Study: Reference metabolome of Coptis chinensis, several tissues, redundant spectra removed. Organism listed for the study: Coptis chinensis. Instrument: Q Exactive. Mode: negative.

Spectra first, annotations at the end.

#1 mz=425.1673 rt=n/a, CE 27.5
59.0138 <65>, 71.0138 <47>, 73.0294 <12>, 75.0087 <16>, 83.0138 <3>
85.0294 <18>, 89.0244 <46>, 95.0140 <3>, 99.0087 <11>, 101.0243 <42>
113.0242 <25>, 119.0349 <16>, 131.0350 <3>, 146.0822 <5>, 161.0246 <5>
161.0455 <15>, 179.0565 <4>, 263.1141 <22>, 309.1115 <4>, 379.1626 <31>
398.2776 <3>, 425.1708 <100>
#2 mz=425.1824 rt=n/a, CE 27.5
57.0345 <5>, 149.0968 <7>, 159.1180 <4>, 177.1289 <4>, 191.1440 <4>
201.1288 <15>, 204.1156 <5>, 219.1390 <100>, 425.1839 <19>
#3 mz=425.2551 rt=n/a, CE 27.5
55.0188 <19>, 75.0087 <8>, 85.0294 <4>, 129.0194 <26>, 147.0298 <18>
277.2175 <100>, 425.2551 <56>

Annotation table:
1 (425.1673): [M+HCOO]- of C16H28O10; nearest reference C=CC(C)(C)OC1OC(COC2OCC(O)(CO)C2O)C(O)C(O)C1O, or a close isomer.
Peaks: 425.1708: C17H29O12- (precursor); 161.0455: C6H9O5-; 119.0349: C4H7O4-; 113.0242: C5H5O3-; 101.0243: C4H5O3-; 99.0087: C4H3O3-; 95.0140: C5H3O2-; 89.0244: C3H5O3-; 85.0294: C4H5O2-; 83.0138: C4H3O2-; 75.0087: C2H3O3-; 73.0294: C3H5O2-; 71.0138: C3H3O2-; 59.0138: C2H3O2-
2 (425.1824): Likely formula C21H30O9 ([M-H]-, ion C21H29O9-). Estimated probability 0.97.
Peaks: 425.1839: C21H29O9- (precursor); 219.1390: C14H19O2-; 201.1288: C14H17O-; 149.0968: C10H13O-; 57.0345: C3H5O-
3 (425.2551): Likely formula C23H38O7 ([M-H]-, ion C23H37O7-).
Chance of each structure for C23H38O7 [M-H]-: CCC=CCC=CCC=CCCCCCCCC(=O)OCC(O)C(O)C(O)C(=O)O (in silico) (12%); other (88%)
Peaks: 425.2551: C23H37O7- (precursor); 277.2175: C18H29O2-; 147.0298: C5H7O5-; 129.0194: C5H5O4-; 75.0087: C2H3O3-; 55.0188: C3H3O-
